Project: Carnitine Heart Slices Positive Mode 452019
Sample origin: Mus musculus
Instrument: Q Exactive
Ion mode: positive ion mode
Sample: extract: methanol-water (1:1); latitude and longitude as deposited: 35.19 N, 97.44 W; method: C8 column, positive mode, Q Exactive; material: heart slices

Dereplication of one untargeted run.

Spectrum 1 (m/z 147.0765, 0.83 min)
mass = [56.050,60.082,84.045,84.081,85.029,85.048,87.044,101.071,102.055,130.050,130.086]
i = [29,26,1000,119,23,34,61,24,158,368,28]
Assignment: [M+H]+, C5H10N2O3, N=C(O)CCC(N)C(=O)O, Glutamine [level 2] No standard was run, so an isomer is possible.

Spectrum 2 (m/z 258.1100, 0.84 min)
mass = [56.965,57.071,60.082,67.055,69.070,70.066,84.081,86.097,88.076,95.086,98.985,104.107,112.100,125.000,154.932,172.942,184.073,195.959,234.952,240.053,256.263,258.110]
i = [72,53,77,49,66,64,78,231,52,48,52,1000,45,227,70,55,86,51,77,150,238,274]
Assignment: Ion formula C8H21NO6P+; adduct and structure open. Estimated probability 0.94.

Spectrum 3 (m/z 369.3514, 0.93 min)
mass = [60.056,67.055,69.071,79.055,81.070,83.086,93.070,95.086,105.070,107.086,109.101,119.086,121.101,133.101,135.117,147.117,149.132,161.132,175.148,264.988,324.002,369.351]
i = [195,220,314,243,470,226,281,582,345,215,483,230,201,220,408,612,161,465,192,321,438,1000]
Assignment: The ion is best explained as C27H45+.

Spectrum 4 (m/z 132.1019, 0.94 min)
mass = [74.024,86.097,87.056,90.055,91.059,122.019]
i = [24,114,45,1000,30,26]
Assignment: C6H14NO2+; most likely C6H13NO2 as [M+H]+. No structure assigned. Likely class: Carboxylic acids and derivatives. Estimated probability 0.99.
Candidates for C6H13NO2 [M+H]+, with the chance of each: 2-(propan-2-ylamino)propanoic acid, CC(C)NC(C)C(=O)O 6% | Leucine, CC(C)CC(N)C(=O)O 5% | other 89%

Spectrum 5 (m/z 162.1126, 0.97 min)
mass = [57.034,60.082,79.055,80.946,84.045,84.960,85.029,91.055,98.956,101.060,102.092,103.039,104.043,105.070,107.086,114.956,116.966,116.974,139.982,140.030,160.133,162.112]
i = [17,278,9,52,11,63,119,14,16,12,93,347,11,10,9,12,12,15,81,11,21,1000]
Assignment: Level 3: C7H15NO3 | [M+H]+ | Carnitine or isomer | C(=O)([O-])CC(O)C[N+](C)(C)C

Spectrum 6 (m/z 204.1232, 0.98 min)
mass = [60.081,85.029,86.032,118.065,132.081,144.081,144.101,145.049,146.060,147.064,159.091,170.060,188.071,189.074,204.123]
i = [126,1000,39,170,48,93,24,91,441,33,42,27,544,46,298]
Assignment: Ion formula C9H18NO4+; adduct and structure open. Estimated probability 0.99.

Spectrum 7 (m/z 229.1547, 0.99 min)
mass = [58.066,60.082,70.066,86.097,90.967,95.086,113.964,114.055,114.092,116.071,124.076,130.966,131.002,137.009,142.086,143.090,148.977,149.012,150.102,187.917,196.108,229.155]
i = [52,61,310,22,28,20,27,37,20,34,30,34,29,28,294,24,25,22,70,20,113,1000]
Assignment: Ion formula C11H21N2O3+; adduct and structure open. Estimated probability 0.99.
Candidates for C11H20N2O3 [M]+, with the chance of each: Tmap, CC(C(=O)N1CCCC1C(=O)[O-])[N+](C)(C)C 30% | other 70%

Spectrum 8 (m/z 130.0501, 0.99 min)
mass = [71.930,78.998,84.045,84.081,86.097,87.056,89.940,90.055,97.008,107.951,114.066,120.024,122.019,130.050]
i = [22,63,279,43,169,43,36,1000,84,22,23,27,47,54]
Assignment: Ion formula C5H8NO3+; adduct and structure open. Estimated probability 0.94.
Candidates for C5H7NO3 [M+H]+, with the chance of each: Pyroglutamic acid, O=C1CCC(C(=O)O)N1 13% | other 87%

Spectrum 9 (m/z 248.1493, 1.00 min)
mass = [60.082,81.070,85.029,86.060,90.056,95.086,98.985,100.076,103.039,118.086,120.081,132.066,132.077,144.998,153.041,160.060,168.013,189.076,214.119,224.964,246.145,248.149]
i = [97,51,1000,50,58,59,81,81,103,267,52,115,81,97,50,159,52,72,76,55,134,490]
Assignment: Fragments are those of a acylcarnitine. Mass fits CAR 4:0;O, C11H21NO5, as [M+H]+.

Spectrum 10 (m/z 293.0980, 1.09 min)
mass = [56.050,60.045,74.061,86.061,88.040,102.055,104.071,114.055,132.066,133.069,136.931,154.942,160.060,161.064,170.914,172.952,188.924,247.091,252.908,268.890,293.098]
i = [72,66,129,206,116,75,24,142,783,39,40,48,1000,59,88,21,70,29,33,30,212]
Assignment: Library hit: EDTA; C10H16N2O8; [M+H]+; C(C(=O)O)N(CCN(CC(=O)O)CC(=O)O)CC(=O)O. Stereochemistry is not determined.

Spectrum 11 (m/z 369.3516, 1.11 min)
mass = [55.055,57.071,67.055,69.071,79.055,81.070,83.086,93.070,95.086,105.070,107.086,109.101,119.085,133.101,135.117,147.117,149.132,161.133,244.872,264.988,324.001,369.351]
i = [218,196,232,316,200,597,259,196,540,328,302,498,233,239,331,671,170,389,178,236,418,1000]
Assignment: The ion is best explained as C27H45+.

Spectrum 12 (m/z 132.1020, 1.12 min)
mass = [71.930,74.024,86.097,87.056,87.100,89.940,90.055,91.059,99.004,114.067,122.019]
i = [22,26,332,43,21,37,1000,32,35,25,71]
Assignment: C6H14NO2+; most likely C6H13NO2 as [M+H]+. No structure assigned. Likely class: Carboxylic acids and derivatives. Estimated probability 0.97.
Candidates for C6H13NO2 [M+H]+, with the chance of each: 2-(propan-2-ylamino)propanoic acid, CC(C)NC(C)C(=O)O 5% | Leucine, CC(C)CC(N)C(=O)O 5% | other 90%

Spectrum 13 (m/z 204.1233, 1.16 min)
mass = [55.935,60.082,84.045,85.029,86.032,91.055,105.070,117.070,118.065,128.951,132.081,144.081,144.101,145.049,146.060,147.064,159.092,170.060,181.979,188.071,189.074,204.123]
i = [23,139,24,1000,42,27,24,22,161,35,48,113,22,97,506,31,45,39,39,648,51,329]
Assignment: Ion formula C9H18NO4+; adduct and structure open. Estimated probability 0.99.

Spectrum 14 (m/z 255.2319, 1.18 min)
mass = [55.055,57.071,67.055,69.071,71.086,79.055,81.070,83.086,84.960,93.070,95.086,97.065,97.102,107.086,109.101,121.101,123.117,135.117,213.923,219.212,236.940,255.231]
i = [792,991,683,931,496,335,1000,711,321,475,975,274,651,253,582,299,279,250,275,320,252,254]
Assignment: Ion formula C16H31O2+; adduct and structure open. Estimated probability 1.00.

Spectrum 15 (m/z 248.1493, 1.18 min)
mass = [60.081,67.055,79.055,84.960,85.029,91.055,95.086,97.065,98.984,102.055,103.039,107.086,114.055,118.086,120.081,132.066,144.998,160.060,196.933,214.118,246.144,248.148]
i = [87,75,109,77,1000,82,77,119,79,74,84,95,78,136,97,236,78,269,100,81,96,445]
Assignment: CAR 4:0;O, C11H21NO5, [M+H]+; acylcarnitine by its class-specific fragments. Only the carbons, unsaturation and extra oxygens of the chain are known.

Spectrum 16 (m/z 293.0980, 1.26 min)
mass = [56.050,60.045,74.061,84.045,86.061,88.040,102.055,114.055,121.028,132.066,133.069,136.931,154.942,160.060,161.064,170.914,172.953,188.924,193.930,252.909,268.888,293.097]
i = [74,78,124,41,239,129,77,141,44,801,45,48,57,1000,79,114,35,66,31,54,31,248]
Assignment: Putatively EDTA (C10H16N2O8, [M+H]+): O=C(O)CN(CCN(CC(=O)O)CC(=O)O)CC(=O)O

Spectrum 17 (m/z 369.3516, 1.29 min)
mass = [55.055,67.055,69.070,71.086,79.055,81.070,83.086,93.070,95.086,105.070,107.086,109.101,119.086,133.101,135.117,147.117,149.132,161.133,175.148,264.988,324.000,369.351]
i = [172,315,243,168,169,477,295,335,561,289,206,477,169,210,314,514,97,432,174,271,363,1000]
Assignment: The ion is best explained as C27H45+.

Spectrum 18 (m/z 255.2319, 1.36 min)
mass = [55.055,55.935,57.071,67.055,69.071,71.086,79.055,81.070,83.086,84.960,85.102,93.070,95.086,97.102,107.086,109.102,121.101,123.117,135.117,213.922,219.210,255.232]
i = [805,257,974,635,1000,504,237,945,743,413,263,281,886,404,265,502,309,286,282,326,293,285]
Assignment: Ion formula C16H31O2+; adduct and structure open. Estimated probability 1.00.

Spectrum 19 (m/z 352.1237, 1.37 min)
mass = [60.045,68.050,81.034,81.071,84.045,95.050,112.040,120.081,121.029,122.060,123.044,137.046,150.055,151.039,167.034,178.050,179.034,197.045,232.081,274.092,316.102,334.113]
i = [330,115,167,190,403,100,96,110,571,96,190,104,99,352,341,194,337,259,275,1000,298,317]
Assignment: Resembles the [M+H]+ spectrum of Aceneuramic acid (CC(=O)NC(C(O)CC(=O)C(=O)O)C(O)C(O)C(O)CO, m/z 310.1133); the precursor differs by +C2H2O. Formula C13H21NO10, [M+H]+. The scaffold is a hypothesis.

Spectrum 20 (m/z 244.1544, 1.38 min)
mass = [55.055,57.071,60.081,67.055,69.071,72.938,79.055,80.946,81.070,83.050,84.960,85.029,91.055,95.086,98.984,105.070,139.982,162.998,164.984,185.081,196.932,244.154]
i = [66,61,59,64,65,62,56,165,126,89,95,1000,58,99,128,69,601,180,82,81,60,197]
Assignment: Lipid: CAR 5:1 (C12H21NO4, [M+H]+).
